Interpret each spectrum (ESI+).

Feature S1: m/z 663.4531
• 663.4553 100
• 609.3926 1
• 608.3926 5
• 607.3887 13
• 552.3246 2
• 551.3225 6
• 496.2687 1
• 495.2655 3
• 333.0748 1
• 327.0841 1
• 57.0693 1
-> [M+H]+ of C42H63O4P. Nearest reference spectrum Tris(2,4-di-tert-butylphenyl)phosphate, CC(C)(C)c1ccc(OP(=O)(Oc2ccc(C(C)(C)C)cc2C(C)(C)C)Oc2ccc(C(C)(C)C)cc2C(C)(C)C)c(C(C)(C)C)c1; the fit is partial, so an isomer is as likely. RT = 5.8 min.
Fragment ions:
m/z 495.2655 C30H40O4P+
m/z 607.3887 C38H56O4P+ loss of C4H8
m/z 663.4553 C42H64O4P+ (precursor)

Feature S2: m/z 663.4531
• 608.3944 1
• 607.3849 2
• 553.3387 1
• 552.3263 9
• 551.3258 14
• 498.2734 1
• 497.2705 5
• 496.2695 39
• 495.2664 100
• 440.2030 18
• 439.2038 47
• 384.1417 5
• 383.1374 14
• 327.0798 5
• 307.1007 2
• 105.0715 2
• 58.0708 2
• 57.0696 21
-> C42H63O4P, [M+H]+: Tris(2,4-di-tert-butylphenyl)phosphate or an isomer (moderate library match). CC(C)(C)c1ccc(OP(=O)(Oc2ccc(C(C)(C)C)cc2C(C)(C)C)Oc2ccc(C(C)(C)C)cc2C(C)(C)C)c(C(C)(C)C)c1. RT = 5.8 min.
Fragment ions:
m/z 383.1374 C22H24O4P+
m/z 439.2038 C26H32O4P+
m/z 495.2664 C30H40O4P+
m/z 551.3258 C34H48O4P+
m/z 553.3387 C34H50O4P+

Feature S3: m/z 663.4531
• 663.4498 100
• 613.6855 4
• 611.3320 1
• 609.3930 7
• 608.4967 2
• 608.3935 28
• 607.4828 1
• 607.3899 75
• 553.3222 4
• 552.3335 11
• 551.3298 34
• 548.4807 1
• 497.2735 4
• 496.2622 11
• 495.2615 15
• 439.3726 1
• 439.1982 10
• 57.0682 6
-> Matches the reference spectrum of Tris(2,4-di-tert-butylphenyl)phosphate. Formula C42H63O4P, ion [M+H]+, structure CC(C)(C)c1ccc(OP(=O)(Oc2ccc(C(C)(C)C)cc2C(C)(C)C)Oc2ccc(C(C)(C)C)cc2C(C)(C)C)c(C(C)(C)C)c1. RT = 5.8 min.
Fragment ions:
m/z 551.3298 C34H48O4P+
m/z 607.3899 C38H56O4P+ loss of C4H8
m/z 663.4498 C42H64O4P+ (precursor)

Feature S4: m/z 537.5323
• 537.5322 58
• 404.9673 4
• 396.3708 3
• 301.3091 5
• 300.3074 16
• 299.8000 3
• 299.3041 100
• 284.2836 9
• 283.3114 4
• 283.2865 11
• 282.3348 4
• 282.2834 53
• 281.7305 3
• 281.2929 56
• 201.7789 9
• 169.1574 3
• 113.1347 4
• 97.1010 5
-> Ion C34H69N2O2+, likely [M+H]+ of C34H68N2O2; structure open. Likely class: Fatty Acyls. (p = 0.95). RT = 6.0 min.
Fragment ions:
m/z 97.1010 C7H13+
m/z 281.2929 C18H37N2+
m/z 283.3114 C18H39N2+
m/z 299.3041 C18H39N2O+
m/z 537.5322 C34H69N2O2+ (precursor)
Chance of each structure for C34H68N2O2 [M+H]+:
N-[2-(hexadecanoylamino)ethyl]hexadecanamide, CCCCCCCCCCCCCCCC(=O)NCCNC(=O)CCCCCCCCCCCCCCC: 0.51
other: 0.49

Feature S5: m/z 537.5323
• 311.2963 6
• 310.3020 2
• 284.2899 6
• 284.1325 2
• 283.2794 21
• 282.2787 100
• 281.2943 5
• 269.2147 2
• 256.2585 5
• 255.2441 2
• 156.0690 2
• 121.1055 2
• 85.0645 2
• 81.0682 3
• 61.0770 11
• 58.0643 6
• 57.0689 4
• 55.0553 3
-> Ion C34H69N2O2+, likely [M+H]+ of C34H68N2O2; structure open. (p = 0.96). RT = 6.0 min.
Fragment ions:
m/z 57.0689 C4H9+
m/z 58.0643 C3H8N+
m/z 61.0770 C2H9N2+
m/z 281.2943 C18H37N2+
m/z 282.2787 C18H36NO+
m/z 311.2963 C20H39O2+
Chance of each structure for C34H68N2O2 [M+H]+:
N-[2-(hexadecanoylamino)ethyl]hexadecanamide, CCCCCCCCCCCCCCCC(=O)NCCNC(=O)CCCCCCCCCCCCCCC: 0.50
other: 0.50

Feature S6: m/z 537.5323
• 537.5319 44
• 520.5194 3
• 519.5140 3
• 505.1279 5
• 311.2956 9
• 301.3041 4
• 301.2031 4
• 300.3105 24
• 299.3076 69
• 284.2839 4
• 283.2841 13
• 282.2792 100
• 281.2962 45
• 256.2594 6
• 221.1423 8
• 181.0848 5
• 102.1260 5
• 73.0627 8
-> Ion C34H69N2O2+, likely [M+H]+ of C34H68N2O2; structure open. Likely class: Fatty Acyls. (p = 0.96). RT = 6.3 min.
Fragment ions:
m/z 102.1260 C6H16N+
m/z 281.2962 C18H37N2+
m/z 282.2792 C18H36NO+
m/z 299.3076 C18H39N2O+
m/z 311.2956 C20H39O2+
m/z 537.5319 C34H69N2O2+ (precursor)
Chance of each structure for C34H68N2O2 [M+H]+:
N-[2-(hexadecanoylamino)ethyl]hexadecanamide, CCCCCCCCCCCCCCCC(=O)NCCNC(=O)CCCCCCCCCCCCCCC: 0.52
other: 0.48

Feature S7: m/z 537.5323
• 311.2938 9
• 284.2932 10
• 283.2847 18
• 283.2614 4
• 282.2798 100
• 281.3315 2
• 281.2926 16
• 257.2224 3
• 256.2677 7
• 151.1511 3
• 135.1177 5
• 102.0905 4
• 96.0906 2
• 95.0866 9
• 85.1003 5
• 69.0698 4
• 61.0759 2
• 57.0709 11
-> Ion C34H69N2O2+, likely [M+H]+ of C34H68N2O2; structure open. (p = 0.95). RT = 6.3 min.
Fragment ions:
m/z 57.0709 C4H9+
m/z 69.0698 C5H9+
m/z 85.1003 C6H13+
m/z 95.0866 C7H11+
m/z 102.0905 C5H12NO+
m/z 135.1177 C10H15+
m/z 281.2926 C18H37N2+
m/z 282.2798 C18H36NO+
m/z 284.2932 C18H38NO+
m/z 311.2938 C20H39O2+
Chance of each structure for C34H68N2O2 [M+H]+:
N-[2-(hexadecanoylamino)ethyl]hexadecanamide, CCCCCCCCCCCCCCCC(=O)NCCNC(=O)CCCCCCCCCCCCCCC: 0.50
other: 0.50

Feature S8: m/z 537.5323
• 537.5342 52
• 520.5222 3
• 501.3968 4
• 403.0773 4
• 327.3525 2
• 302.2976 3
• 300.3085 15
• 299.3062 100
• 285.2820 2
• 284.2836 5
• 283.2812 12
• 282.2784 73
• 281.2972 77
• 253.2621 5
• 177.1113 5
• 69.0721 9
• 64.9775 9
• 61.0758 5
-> Ion C34H69N2O2+, likely [M+H]+ of C34H68N2O2; structure open. Likely class: Fatty Acyls. (p = 0.96). RT = 6.4 min.
Fragment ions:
m/z 61.0758 C2H9N2+
m/z 253.2621 C16H33N2+
m/z 281.2972 C18H37N2+
m/z 282.2784 C18H36NO+
m/z 299.3062 C18H39N2O+
m/z 537.5342 C34H69N2O2+ (precursor)
Chance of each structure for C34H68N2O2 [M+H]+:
N-[2-(hexadecanoylamino)ethyl]hexadecanamide, CCCCCCCCCCCCCCCC(=O)NCCNC(=O)CCCCCCCCCCCCCCC: 0.52
other: 0.48

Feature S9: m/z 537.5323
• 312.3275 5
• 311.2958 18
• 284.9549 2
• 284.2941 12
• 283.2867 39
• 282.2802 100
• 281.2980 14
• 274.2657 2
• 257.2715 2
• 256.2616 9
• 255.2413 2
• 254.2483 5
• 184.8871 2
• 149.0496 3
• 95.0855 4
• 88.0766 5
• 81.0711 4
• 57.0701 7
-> Ion C34H69N2O2+, likely [M+H]+ of C34H68N2O2; structure open. (p = 0.95). RT = 6.4 min.
Fragment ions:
m/z 57.0701 C4H9+
m/z 81.0711 C6H9+
m/z 88.0766 C4H10NO+
m/z 95.0855 C7H11+
m/z 254.2483 C16H32NO+
m/z 256.2616 C16H34NO+
m/z 282.2802 C18H36NO+
m/z 284.2941 C18H38NO+
m/z 311.2958 C20H39O2+
m/z 312.3275 C20H42NO+
Chance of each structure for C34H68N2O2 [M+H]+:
N-[2-(hexadecanoylamino)ethyl]hexadecanamide, CCCCCCCCCCCCCCCC(=O)NCCNC(=O)CCCCCCCCCCCCCCC: 0.50
other: 0.50

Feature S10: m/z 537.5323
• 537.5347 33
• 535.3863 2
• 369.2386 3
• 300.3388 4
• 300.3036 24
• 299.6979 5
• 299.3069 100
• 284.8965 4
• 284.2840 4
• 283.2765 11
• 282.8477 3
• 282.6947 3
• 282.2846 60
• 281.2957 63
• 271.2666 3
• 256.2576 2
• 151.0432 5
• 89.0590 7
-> Ion C34H69N2O2+, likely [M+H]+ of C34H68N2O2; structure open. (p = 0.96). RT = 6.4 min.
Fragment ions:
m/z 281.2957 C18H37N2+
m/z 283.2765 C17H35N2O+
m/z 299.3069 C18H39N2O+
m/z 537.5347 C34H69N2O2+ (precursor)
Chance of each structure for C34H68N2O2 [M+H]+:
N-[2-(hexadecanoylamino)ethyl]hexadecanamide, CCCCCCCCCCCCCCCC(=O)NCCNC(=O)CCCCCCCCCCCCCCC: 0.52
other: 0.48

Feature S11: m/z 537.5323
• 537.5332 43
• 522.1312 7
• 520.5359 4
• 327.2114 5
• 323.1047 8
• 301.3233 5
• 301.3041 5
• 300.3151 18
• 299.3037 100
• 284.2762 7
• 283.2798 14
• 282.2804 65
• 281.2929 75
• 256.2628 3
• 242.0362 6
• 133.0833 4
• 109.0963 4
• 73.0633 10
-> Ion C34H69N2O2+, likely [M+H]+ of C34H68N2O2; structure open. Likely class: Fatty Acyls. (p = 0.94). RT = 6.6 min.
Fragment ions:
m/z 73.0633 C4H9O+
m/z 281.2929 C18H37N2+
m/z 282.2804 C18H36NO+
m/z 299.3037 C18H39N2O+
m/z 301.3233 C18H41N2O+
m/z 537.5332 C34H69N2O2+ (precursor)
Chance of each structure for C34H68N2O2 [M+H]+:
N-[2-(hexadecanoylamino)ethyl]hexadecanamide, CCCCCCCCCCCCCCCC(=O)NCCNC(=O)CCCCCCCCCCCCCCC: 0.51
other: 0.49

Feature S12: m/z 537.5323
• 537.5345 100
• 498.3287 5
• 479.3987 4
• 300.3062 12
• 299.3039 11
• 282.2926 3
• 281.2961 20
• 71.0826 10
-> Ion formula C34H69N2O2+; adduct and structure open. (p = 0.95). RT = 6.6 min.
Fragment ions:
m/z 281.2961 C18H37N2+
m/z 299.3039 C18H39N2O+
m/z 537.5345 C34H69N2O2+ (precursor)
Chance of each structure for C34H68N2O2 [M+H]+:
N-[2-(hexadecanoylamino)ethyl]hexadecanamide, CCCCCCCCCCCCCCCC(=O)NCCNC(=O)CCCCCCCCCCCCCCC: 0.27
2-hexyl-N-[2-(2-hexyldecanoylamino)ethyl]decanamide, CCCCCCCCC(CCCCCC)C(=O)NCCNC(=O)C(CCCCCC)CCCCCCCC: 0.06
N-[4-(tetradecanoylamino)butyl]hexadecanamide, CCCCCCCCCCCCCCCC(=O)NCCCCNC(=O)CCCCCCCCCCCCC: 0.05
other: 0.62

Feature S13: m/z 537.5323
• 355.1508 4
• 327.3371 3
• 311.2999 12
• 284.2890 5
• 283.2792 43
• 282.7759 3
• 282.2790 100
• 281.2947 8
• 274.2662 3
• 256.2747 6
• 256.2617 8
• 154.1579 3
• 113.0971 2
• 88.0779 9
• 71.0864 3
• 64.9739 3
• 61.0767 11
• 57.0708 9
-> Ion C34H69N2O2+, likely [M+H]+ of C34H68N2O2; structure open. (p = 0.95). RT = 6.7 min.
Fragment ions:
m/z 57.0708 C4H9+
m/z 61.0767 C2H9N2+
m/z 256.2617 C16H34NO+
m/z 281.2947 C18H37N2+
m/z 282.2790 C18H36NO+
Chance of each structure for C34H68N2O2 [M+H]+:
N-[2-(hexadecanoylamino)ethyl]hexadecanamide, CCCCCCCCCCCCCCCC(=O)NCCNC(=O)CCCCCCCCCCCCCCC: 0.50
other: 0.50

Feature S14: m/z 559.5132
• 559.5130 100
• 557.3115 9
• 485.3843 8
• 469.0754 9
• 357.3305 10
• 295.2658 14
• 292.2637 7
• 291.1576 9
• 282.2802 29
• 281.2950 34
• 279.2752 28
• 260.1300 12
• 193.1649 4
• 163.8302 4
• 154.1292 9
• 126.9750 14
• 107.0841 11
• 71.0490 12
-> Ion C34H68N2NaO2+, likely [M+Na]+ of C34H68N2O2; structure open. Another ion of the same compound would help confirm this. (p = 0.93). RT = 6.7 min.
Fragment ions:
m/z 71.0490 C4H7O+
m/z 279.2752 C16H36N2Na+
m/z 281.2950 C18H37N2+
m/z 282.2802 C18H36NO+
m/z 295.2658 C19H35O2+
m/z 559.5130 C34H68N2NaO2+ (precursor)

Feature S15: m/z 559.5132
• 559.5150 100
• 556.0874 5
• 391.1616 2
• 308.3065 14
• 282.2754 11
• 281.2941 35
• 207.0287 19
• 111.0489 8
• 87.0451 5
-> Ion C34H68N2NaO2+, likely [M+Na]+ of C34H68N2O2; structure open. Another ion of the same compound would help confirm this. (p = 0.90). RT = 6.8 min.
Fragment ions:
m/z 87.0451 C4H7O2+
m/z 281.2941 C18H37N2+
m/z 559.5150 C34H68N2NaO2+ (precursor)

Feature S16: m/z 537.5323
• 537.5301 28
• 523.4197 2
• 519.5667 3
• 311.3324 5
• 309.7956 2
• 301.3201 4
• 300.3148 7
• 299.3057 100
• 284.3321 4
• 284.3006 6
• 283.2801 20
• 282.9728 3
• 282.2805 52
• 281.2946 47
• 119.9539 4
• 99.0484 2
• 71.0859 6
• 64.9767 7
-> Ion C34H69N2O2+, likely [M+H]+ of C34H68N2O2; structure open. Likely class: Fatty Acyls. (p = 0.96). RT = 7.0 min.
Fragment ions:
m/z 71.0859 C5H11+
m/z 281.2946 C18H37N2+
m/z 282.2805 C18H36NO+
m/z 284.3321 C19H42N+
m/z 299.3057 C18H39N2O+
m/z 301.3201 C18H41N2O+
m/z 311.3324 C21H43O+
m/z 537.5301 C34H69N2O2+ (precursor)
Chance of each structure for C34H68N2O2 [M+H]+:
N-[2-(hexadecanoylamino)ethyl]hexadecanamide, CCCCCCCCCCCCCCCC(=O)NCCNC(=O)CCCCCCCCCCCCCCC: 0.52
other: 0.48

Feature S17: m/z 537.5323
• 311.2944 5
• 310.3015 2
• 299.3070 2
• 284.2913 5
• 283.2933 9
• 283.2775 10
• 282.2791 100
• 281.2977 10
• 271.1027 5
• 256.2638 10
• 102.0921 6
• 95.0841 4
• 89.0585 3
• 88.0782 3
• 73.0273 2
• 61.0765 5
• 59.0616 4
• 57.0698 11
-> Ion C34H69N2O2+, likely [M+H]+ of C34H68N2O2; structure open. (p = 0.95). RT = 7.0 min.
Fragment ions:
m/z 57.0698 C4H9+
m/z 61.0765 C2H9N2+
m/z 95.0841 C7H11+
m/z 102.0921 C5H12NO+
m/z 256.2638 C16H34NO+
m/z 282.2791 C18H36NO+
m/z 311.2944 C20H39O2+
Chance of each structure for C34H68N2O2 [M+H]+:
N-[2-(hexadecanoylamino)ethyl]hexadecanamide, CCCCCCCCCCCCCCCC(=O)NCCNC(=O)CCCCCCCCCCCCCCC: 0.50
other: 0.50

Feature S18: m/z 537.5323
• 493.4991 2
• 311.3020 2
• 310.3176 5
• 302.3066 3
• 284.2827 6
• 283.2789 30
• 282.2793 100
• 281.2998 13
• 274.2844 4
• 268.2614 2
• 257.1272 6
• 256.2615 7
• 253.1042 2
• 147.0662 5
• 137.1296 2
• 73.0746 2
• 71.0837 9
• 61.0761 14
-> Ion C34H69N2O2+, likely [M+H]+ of C34H68N2O2; structure open. (p = 0.96). RT = 7.0 min.
Fragment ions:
m/z 61.0761 C2H9N2+
m/z 256.2615 C16H34NO+
m/z 282.2793 C18H36NO+
Chance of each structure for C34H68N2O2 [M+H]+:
N-[2-(hexadecanoylamino)ethyl]hexadecanamide, CCCCCCCCCCCCCCCC(=O)NCCNC(=O)CCCCCCCCCCCCCCC: 0.50
other: 0.50

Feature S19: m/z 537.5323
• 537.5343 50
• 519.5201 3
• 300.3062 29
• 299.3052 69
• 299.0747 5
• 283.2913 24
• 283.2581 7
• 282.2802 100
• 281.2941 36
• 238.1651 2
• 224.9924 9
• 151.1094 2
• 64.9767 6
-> Ion C34H69N2O2+, likely [M+H]+ of C34H68N2O2; structure open. Likely class: Fatty Acyls. (p = 0.95). RT = 7.1 min.
Fragment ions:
m/z 281.2941 C18H37N2+
m/z 282.2802 C18H36NO+
m/z 299.3052 C18H39N2O+
m/z 537.5343 C34H69N2O2+ (precursor)
Chance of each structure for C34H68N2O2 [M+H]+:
N-[2-(hexadecanoylamino)ethyl]hexadecanamide, CCCCCCCCCCCCCCCC(=O)NCCNC(=O)CCCCCCCCCCCCCCC: 0.52
other: 0.48

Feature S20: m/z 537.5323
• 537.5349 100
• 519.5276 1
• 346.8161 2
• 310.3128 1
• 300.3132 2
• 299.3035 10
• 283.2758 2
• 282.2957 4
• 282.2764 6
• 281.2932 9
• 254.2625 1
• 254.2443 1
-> Ion C34H69N2O2+, likely [M+H]+ of C34H68N2O2; structure open. Likely class: Fatty Acyls. (p = 0.94). RT = 8.0 min.
Fragment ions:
m/z 281.2932 C18H37N2+
m/z 282.2764 C18H36NO+
m/z 283.2758 C17H35N2O+
m/z 299.3035 C18H39N2O+
m/z 310.3128 C20H40NO+
m/z 519.5276 C34H67N2O+ loss of H2O
m/z 537.5349 C34H69N2O2+ (precursor)
Chance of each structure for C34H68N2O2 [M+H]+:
N-[2-(hexadecanoylamino)ethyl]hexadecanamide, CCCCCCCCCCCCCCCC(=O)NCCNC(=O)CCCCCCCCCCCCCCC: 0.38
other: 0.62

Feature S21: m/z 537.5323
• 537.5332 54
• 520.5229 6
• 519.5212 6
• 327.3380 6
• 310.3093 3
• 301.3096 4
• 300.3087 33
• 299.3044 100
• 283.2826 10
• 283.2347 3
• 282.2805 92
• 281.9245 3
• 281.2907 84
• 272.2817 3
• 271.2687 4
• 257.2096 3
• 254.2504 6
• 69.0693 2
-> Ion C34H69N2O2+, likely [M+H]+ of C34H68N2O2; structure open. Likely class: Fatty Acyls. (p = 0.96). RT = 8.0 min.
Fragment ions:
m/z 282.2805 C18H36NO+
m/z 299.3044 C18H39N2O+
m/z 327.3380 C20H43N2O+
m/z 519.5212 C34H67N2O+ loss of H2O
m/z 537.5332 C34H69N2O2+ (precursor)
Chance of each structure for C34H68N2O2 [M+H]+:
N-[2-(hexadecanoylamino)ethyl]hexadecanamide, CCCCCCCCCCCCCCCC(=O)NCCNC(=O)CCCCCCCCCCCCCCC: 0.38
other: 0.62

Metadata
Instrument: 6545 Quadrupole Time-of-Flight (Agilent)
Study design: Comparative GNPS molecular networking of extracts from many co-isolated fish gut-derived fungi guided discovery of scopularide lipodepsipeptides. This dataset includes extracts of Scopulariopsis sp. CMB-F115 and medium blanks.
Preparation in this study: Fungi grown on solid agar plates, extracted with EtOAc, analysed by LC-MS on an Agilent 6545 Q-TOF in positive mode.
Run type: medium control
Study: CMB-F115 Scopulariopsis Lipodepsipeptides
MassIVE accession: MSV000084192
